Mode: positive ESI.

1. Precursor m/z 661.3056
85.0279	0.16 (C4H5O2+)
95.0850	0.15 (C7H11+)
99.0439	0.11 (C5H7O2+)
103.0388	0.11 (C4H7O3+)
109.0280	0.30 (C6H5O2+)
109.1007	0.53 (C8H13+)
119.0850	0.20 (C9H11+)
127.0385	1.00 (C6H7O3+)
133.1004	0.20 (C10H13+)
135.1162	0.90 (C10H15+)
137.0955	0.15 (C9H13O+)
145.0488	0.15 (C6H9O4+)
151.1481	0.16 (C11H19+)
175.1478	0.62 (C13H19+)
187.0599	0.12 (C8H11O5+)
193.1582	0.89 (C13H21O+)
211.1690	0.64 (C13H23O2+)
271.0815	0.16
Assignment: Ion formula C31H49O15+; adduct and structure open. Confidence 0.97. It comes off at 568 s.

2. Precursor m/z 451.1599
121.0281	0.08 (C7H5O2+)
127.0387	0.03
141.0542	0.07 (C7H9O3+)
149.0595	0.23 (C9H9O2+)
153.0173	0.03
153.0544	1.00 (C8H9O3+)
163.0388	0.02
Assignment: Ion formula C22H27O10+; adduct and structure open. Likely class: Flavonoids. Confidence 0.99. It comes off at 572 s.

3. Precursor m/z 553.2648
93.0695	0.08 (C7H9+)
107.0849	0.10 (C8H11+)
109.0644	0.30 (C7H9O+)
121.0643	0.15 (C8H9O+)
121.1004	0.12 (C9H13+)
133.1008	0.11 (C10H13+)
135.0799	0.11 (C9H11O+)
137.0591	1.00 (C8H9O2+)
147.0433	0.10 (C9H7O2+)
149.0954	0.41 (C10H13O+)
149.1320	0.11 (C11H17+)
151.1115	0.10 (C10H15O+)
163.1475	0.17 (C12H19+)
165.0540	0.38 (C9H9O3+)
173.1321	0.24 (C13H17+)
183.0643	0.09 (C9H11O4+)
191.1425	0.41 (C13H19O+)
209.1530	0.24 (C13H21O2+)
Assignment: Ion formula C28H41O11+; adduct and structure open. Confidence 0.95. It comes off at 573 s.

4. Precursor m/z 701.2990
85.9253	0.03
124.9140	0.03
145.8301	0.03
178.2160	0.03
196.0808	0.03
201.0549	0.03
315.3747	0.03
395.2048	0.04 (C21H31O7+)
417.3234	0.03
477.2450	0.26
479.2257	0.03
539.2452	1.00
701.2959	0.22 (precursor)
Assignment: Likely formula C31H50O16 ([M+Na]+, ion C31H50NaO16+). Confidence 0.98. It comes off at 574 s.

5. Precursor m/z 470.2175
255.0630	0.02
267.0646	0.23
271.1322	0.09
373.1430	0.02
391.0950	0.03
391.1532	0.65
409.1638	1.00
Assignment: No confident match or formula. It comes off at 575 s.

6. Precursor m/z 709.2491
119.0489	0.04
137.0596	0.17 (C8H9O2+)
147.0442	0.10 (C9H7O2+)
161.0597	0.06 (C10H9O2+)
175.0389	0.52 (C10H7O3+)
175.0755	0.09 (C11H11O2+)
187.0755	0.04 (C12H11O2+)
199.0750	0.03
207.0651	1.00 (C11H11O4+)
219.0801	0.03
251.1069	0.11
259.0750	0.03
263.1069	0.04
279.1018	0.10
291.1012	0.10 (C19H15O3+)
311.1277	0.10
323.1273	0.06 (C20H19O4+)
351.1074	0.04
Assignment: Ion formula C37H41O14+; adduct and structure open. Likely class: 2-arylbenzofuran flavonoids. Confidence 0.96. It comes off at 576 s.

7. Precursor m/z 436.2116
87.0257	0.10 (C4H7S+)
111.1162	0.08 (C8H15+)
112.0389	0.10 (C5H6NO2+)
116.0156	0.19 (C4H6NOS+)
129.0652	0.14 (C5H9N2O2+)
130.0493	0.57 (C5H8NO3+)
143.0882	0.28 (C8H15S+)
144.0107	0.25 (C5H6NO2S+)
145.0606	0.10 (C5H9N2O3+)
159.0833	0.26 (C8H15OS+)
161.0989	0.46 (C8H17OS+)
162.0213	1.00 (C5H8NO3S+)
169.1036	0.16 (C10H17S+)
177.0325	0.16
186.1302	0.13 (C10H20NS+)
187.1144	0.28 (C10H19OS+)
272.1305	0.33 (C13H22NO3S+)
361.1782	0.12 (C16H29N2O5S+ (loss of C2H5NO2))
Assignment: Likely formula C18H33N3O7S ([M+H]+, ion C18H34N3O7S+). Likely class: Carboxylic acids and derivatives. Confidence 0.96. It comes off at 578 s.

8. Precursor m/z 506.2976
81.0694	0.10 (C6H9+)
95.0853	0.08 (C7H11+)
107.0853	0.07 (C8H11+)
109.1007	0.09 (C8H13+)
119.0843	0.05 (C9H11+)
123.1166	0.05 (C9H15+)
133.1004	0.05 (C10H13+)
135.1157	0.06 (C10H15+)
136.0612	1.00 (C5H6N5+)
147.1162	0.08 (C11H15+)
268.1034	0.25 (C10H14N5O4+)
316.3383	0.04
Assignment: Likely formula C25H39N5O6 ([M+H]+, ion C25H40N5O6+). Confidence 0.96. It comes off at 580 s.

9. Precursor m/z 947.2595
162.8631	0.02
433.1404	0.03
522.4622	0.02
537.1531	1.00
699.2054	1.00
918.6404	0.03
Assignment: Unassigned. It comes off at 581 s.

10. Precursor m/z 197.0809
81.0693	0.18 (C6H9+)
91.0537	1.00 (C7H7+)
95.0489	0.06 (C6H7O+)
109.0641	0.10 (C7H9O+ (loss of C3H4O3))
119.0486	0.74 (C8H7O+ (loss of C2H6O3))
147.0436	0.11 (C9H7O2+ (loss of CH6O2))
152.9776	0.05
182.0840	0.06
Assignment: Likely formula C10H12O4 ([M+H]+, ion C10H13O4+). Confidence 0.77. It comes off at 581 s.

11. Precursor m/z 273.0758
95.0486	0.04
105.0329	0.22 (C7H5O+)
121.0279	0.14 (C7H5O2+)
137.0228	0.35 (C7H5O3+)
153.0174	0.04 (C7H5O4+)
195.0073	0.03
195.0283	1.00 (C9H7O5+ (loss of C6H6))
197.0605	0.03
273.0735	0.03 (precursor)
Assignment: Likely formula C15H12O5 ([M+H]+, ion C15H13O5+). Likely class: Benzene and substituted derivatives. Confidence 1.00. It comes off at 584 s.
Structure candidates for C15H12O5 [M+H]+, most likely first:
  2-(4-benzoyl-3-hydroxyphenoxy)acetic acid, O=C(O)COc1ccc(C(=O)c2ccccc2)c(O)c1 (in silico): 0.18
  1-(2-benzoyl-3,5-dihydroxyphenyl)-2-hydroxyethanone, O=C(CO)c1cc(O)cc(O)c1C(=O)c1ccccc1: 0.11
  not listed: 0.71

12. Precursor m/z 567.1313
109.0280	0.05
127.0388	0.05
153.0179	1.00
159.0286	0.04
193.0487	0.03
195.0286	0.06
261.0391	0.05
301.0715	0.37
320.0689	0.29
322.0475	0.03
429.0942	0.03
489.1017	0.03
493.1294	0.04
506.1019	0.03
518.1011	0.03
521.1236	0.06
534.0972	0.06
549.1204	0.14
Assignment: Unassigned. It comes off at 585 s.

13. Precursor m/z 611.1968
85.0280	0.09 (C4H5O2+)
153.0177	0.11 (C7H5O4+)
171.0282	0.08 (C7H7O5+)
177.0541	0.19 (C10H9O3+)
179.0335	0.05 (C9H7O4+)
195.0282	0.31 (C9H7O5+)
219.0281	0.17 (C11H7O5+)
231.0280	0.03
245.0438	0.08 (C13H9O5+)
261.0384	0.07 (C13H9O6+)
263.0544	0.15 (C13H11O6+)
281.0656	0.02
303.0856	1.00 (C16H15O6+)
315.0857	0.08 (C17H15O6+)
327.0858	0.05
345.0966	0.02
369.0960	0.06 (C20H17O7+)
381.0950	0.04
Assignment: [M+H]+ of C28H34O15: Neohesperidin, COc1ccc(C2CC(=O)c3c(O)cc(OC4OC(CO)C(O)C(O)C4OC4OC(C)C(O)C(O)C4O)cc3O2)cc1O, or an isomer much like it. Likely class: Flavonoids. Confidence 0.95. It comes off at 586 s.
Structure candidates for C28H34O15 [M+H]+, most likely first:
  Hesperidin, COc1ccc(C2CC(=O)c3c(O)cc(OC4OC(COC5OC(C)C(O)C(O)C5O)C(O)C(O)C4O)cc3O2)cc1O: 0.30
  Neohesperidin, COc1ccc(C2CC(=O)c3c(O)cc(OC4OC(CO)C(O)C(O)C4OC4OC(C)C(O)C(O)C4O)cc3O2)cc1O: 0.15
  not listed: 0.55

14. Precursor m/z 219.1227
83.0943	0.05
113.0592	1.00 (C6H9O2+)
129.0694	0.09 (C10H9+ (loss of H10O5))
131.0853	0.14
145.0640	0.06
145.1012	0.06
173.0599	0.09
174.0669	0.15
203.1422	0.09
Assignment: Likely formula C10H18O5 ([M+H]+, ion C10H19O5+). Confidence 0.98. It comes off at 588 s.
Structure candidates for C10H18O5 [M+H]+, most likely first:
  2-[2-(2-hydroxyethoxy)ethoxy]ethyl 2-methylprop-2-enoate, C=C(C)C(=O)OCCOCCOCCO: 0.09
  O=C(OCCOCCOCCO)C1CC1 (in silico): 0.05
  not listed: 0.86

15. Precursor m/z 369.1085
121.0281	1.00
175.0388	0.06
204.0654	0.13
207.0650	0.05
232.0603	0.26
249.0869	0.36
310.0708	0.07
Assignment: Unassigned. It comes off at 603 s.

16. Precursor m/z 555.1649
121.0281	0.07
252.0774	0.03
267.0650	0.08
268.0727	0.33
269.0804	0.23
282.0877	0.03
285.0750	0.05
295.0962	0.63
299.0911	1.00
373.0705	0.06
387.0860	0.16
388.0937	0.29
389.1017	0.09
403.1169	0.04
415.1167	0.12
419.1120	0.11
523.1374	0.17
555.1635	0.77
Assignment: No confident match or formula. It comes off at 605 s.

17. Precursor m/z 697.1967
85.0281	0.11 (C4H5O2+)
105.0180	0.03 (C3H5O4+)
109.0280	0.04 (C6H5O2+)
127.0386	0.09 (C6H7O3+)
137.0596	0.03 (C8H9O2+)
151.0749	0.05 (C9H11O2+)
153.0180	0.41 (C7H5O4+)
171.0284	0.39 (C7H7O5+)
177.0543	0.20 (C10H9O3+)
179.0335	0.12 (C9H7O4+)
195.0285	0.19 (C9H7O5+)
219.0283	0.09 (C11H7O5+)
245.0436	0.06 (C13H9O5+)
261.0392	0.08 (C13H9O6+)
263.0548	0.10
285.0747	0.05 (C16H13O5+)
303.0858	1.00 (C16H15O6+)
327.0865	0.04
Assignment: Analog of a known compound (COc1cc(C2CC(=O)c3c(O)cc(OC4OC(COC(=O)CC(C)(O)CC(=O)O)C(O)C(O)C4OC4OC(C)C(O)C(O)C4O)cc3O2)ccc1O); mass difference -58.0419, -C3H6O. So [M+H]+ of C31H36O18. The scaffold is a hypothesis. It comes off at 605 s.

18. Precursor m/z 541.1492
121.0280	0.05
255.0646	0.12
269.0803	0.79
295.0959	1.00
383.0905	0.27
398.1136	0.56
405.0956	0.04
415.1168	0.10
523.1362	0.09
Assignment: Unassigned. It comes off at 610 s.

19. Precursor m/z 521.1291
147.0436	0.04 (C9H7O2+)
153.0179	0.33 (C7H5O4+)
171.0283	0.24 (C7H7O5+)
179.0336	0.03
273.0751	1.00 (C15H13O5+)
Assignment: Ion formula C24H25O13+; adduct and structure open. Likely class: Flavonoids. Confidence 1.00. It comes off at 615 s.

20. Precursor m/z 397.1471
109.1010	0.05 (C8H13+)
121.0276	0.20 (C7H5O2+)
126.9997	0.07 (C3H4NaO4+)
135.1162	0.06 (C10H15+)
178.0498	0.10
193.1579	0.05 (C13H21O+)
206.0443	0.10
233.1142	0.05 (C12H18NaO3+)
249.1451	0.18 (C13H22NaO3+)
285.0750	0.04
293.1354	1.00 (C14H22NaO5+)
311.1459	0.31 (C14H24NaO6+ (loss of C3H2O3))
335.1432	0.04
337.0814	0.07
353.1562	0.09 (C16H26NaO7+ (loss of CO2))
371.0911	0.19
372.0943	0.06
397.1477	0.15 (precursor)
Assignment: Ion formula C17H26NaO9+; adduct and structure open. May be an in-source fragment. Confidence 1.00. It comes off at 617 s.

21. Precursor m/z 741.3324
109.1008	0.04 (C8H13+)
135.1163	0.10 (C10H15+)
147.0436	0.02
175.0386	0.22 (C10H7O3+)
175.1474	0.05 (C13H19+)
193.1586	0.11 (C13H21O+)
207.0648	1.00 (C11H11O4+)
211.1690	0.04 (C13H23O2+)
351.1080	0.06
405.9243	0.02
Assignment: Ion formula C36H53O16+; adduct and structure open. Confidence 0.99. It comes off at 619 s.

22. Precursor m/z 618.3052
130.0494	0.05 (C5H8NO3+)
139.1109	0.13 (C9H15O+)
144.0106	0.05 (C5H6NO2S+)
151.1111	0.62 (C10H15O+)
155.1062	0.07 (C9H15O2+)
162.0213	0.34 (C5H8NO3S+)
173.1163	0.10 (C9H17O3+)
177.0329	0.05
177.1267	0.12 (C12H17O+)
179.0478	0.40
233.0582	0.22
245.0581	0.05
257.1890	0.06 (C18H25O+)
275.1999	0.23 (C18H27O2+)
291.0660	0.05
293.2105	1.00 (C18H29O3+)
308.0911	0.06
471.2522	0.06
Assignment: Likely formula C28H47N3O10S ([M+H]+, ion C28H48N3O10S+). Likely class: Carboxylic acids and derivatives. Confidence 0.93. It comes off at 619 s.
Structure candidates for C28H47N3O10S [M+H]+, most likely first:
  CCCCCC(=O)C=CC(SCC(NC(=O)CCC(N)C(=O)O)C(=O)NCC(=O)O)C(O)CCCCCCCC(=O)O (in silico): 0.13
  CCCCCC(=O)CC(SCC(NC(=O)CCC(N)C(=O)O)C(=O)NCC(=O)O)C1OC1CCCCCCCC(=O)O (in silico): 0.03
  not listed: 0.84

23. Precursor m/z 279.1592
85.0643	0.83 (C5H9O+)
93.0693	0.27 (C7H9+)
95.0850	0.30 (C7H11+)
105.0695	0.37 (C8H9+)
107.0850	0.25 (C8H11+)
119.0849	0.29 (C9H11+)
123.0798	1.00 (C8H11O+)
131.0849	0.60 (C10H11+)
133.1006	0.34 (C10H13+)
135.0798	0.27 (C9H11O+)
137.0590	0.27 (C8H9O2+)
145.1005	0.24 (C11H13+)
149.0955	0.63 (C10H13O+)
159.0799	0.49 (C11H11O+)
163.0747	0.26 (C10H11O2+)
173.1317	0.36 (C13H17+)
177.0905	0.36 (C11H13O2+)
215.1425	0.68 (C15H19O+ (loss of CH2O2 + H2O))
Assignment: Likely formula C16H22O4 ([M+H]+, ion C16H23O4+). Confidence 0.97. It comes off at 620 s.

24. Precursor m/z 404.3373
81.0691	0.03
95.0851	0.04 (C7H11+)
97.1010	0.02
109.1005	0.02
114.0906	0.06 (C6H12NO+)
116.1063	1.00 (C6H14NO+)
121.0280	0.03
260.2367	0.04
278.2467	0.10
296.2578	0.08
302.2824	0.03
304.2980	0.02
320.2942	0.07 (C21H38NO+ (loss of CH8O4))
332.2948	0.06
350.3050	0.11
368.3156	0.07
386.3254	0.07 (C22H44NO4+ (loss of H2O))
404.3361	0.06 (precursor)
Assignment: Likely formula C22H45NO5 ([M+H]+, ion C22H46NO5+). Confidence 0.79. It comes off at 624 s.

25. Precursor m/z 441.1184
82.9815	0.04
111.0430	0.05 (C6H7O2+)
127.0383	0.05 (C6H7O3+)
135.0804	0.05 (C9H11O+)
139.0384	0.20 (C7H7O3+)
149.0589	0.04 (C9H9O2+)
153.0177	1.00 (C7H5O4+)
155.0334	0.32 (C7H7O4+)
171.0283	0.57 (C7H7O5+)
177.0539	0.25 (C10H9O3+)
179.0336	0.41 (C9H7O4+)
257.0804	0.06 (C15H13O4+)
289.1049	0.05 (C16H17O5+)
297.0745	0.06 (C17H13O5+)
404.2698	0.05
Assignment: Ion formula C23H21O9+; adduct and structure open. Confidence 0.95. It comes off at 628 s.

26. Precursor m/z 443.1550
81.0694	0.15 (C6H9+)
107.0486	0.13 (C7H7O+)
109.0642	0.42 (C7H9O+)
121.0640	0.32 (C8H9O+)
131.0847	0.12 (C10H11+)
135.0435	0.22 (C8H7O2+)
143.0850	0.12 (C11H11+)
145.1006	0.13 (C11H13+)
147.0799	0.10 (C10H11O+)
147.1164	0.17 (C11H15+)
157.1006	0.28 (C12H13+)
171.1162	0.51 (C13H15+)
173.1318	0.13 (C13H17+)
175.1112	0.50 (C12H15O+)
189.1268	0.49 (C13H17O+)
199.1112	0.80 (C14H15O+)
217.1217	1.00 (C14H17O2+)
235.1323	0.69 (C14H19O3+)
Assignment: Formula C20H26O11 ([M+H]+), rings plus double bonds: 8. No structure assigned. It comes off at 633 s.

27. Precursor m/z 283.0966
89.0397	0.02
121.0278	0.05 (C7H5O2+)
240.0774	0.24 (C15H12O3+•)
268.0724	0.43 (C16H12O4+•)
268.9778	0.12
283.0959	1.00 (precursor)
Assignment: Likely formula C17H14O4 ([M+H]+, ion C17H15O4+). Likely class: Flavonoids. Confidence 0.98. It comes off at 636 s.

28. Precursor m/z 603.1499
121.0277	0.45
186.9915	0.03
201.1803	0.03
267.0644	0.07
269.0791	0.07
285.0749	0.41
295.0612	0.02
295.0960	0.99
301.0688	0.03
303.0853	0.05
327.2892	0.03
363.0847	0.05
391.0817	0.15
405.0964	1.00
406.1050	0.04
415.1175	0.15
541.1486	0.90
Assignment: No annotation. It comes off at 642 s.

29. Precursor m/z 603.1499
121.0280	0.39 (C7H5O2+)
267.0653	0.05
269.0807	0.08
285.0753	0.42
295.0961	0.88
303.0871	0.04
309.0790	0.02
363.0862	0.07 (C18H16FO7+)
391.0801	0.12
405.0962	1.00
405.1587	0.03
406.1032	0.06
415.1163	0.12
523.1408	0.02
541.0530	0.04
541.1476	0.90 (C22H27FN4O9P+ (loss of CH2O3))
Assignment: Formula only (level 4): C23H28FN4O12P, [M+H]+. It comes off at 645 s.

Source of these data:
Organism or sample type: Sorghum bicolor
Mass spectrometer: Orbitrap Fusion
Study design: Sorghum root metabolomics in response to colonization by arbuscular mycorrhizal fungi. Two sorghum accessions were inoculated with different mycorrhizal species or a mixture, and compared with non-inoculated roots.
Run details: material: root; method: HSS T3 reversed-phase LC, positive ESI, Orbitrap Fusion; strain: accession PI56
Data set: Sorghum Root Metabolomics
Tags: Sorghum, root, plant
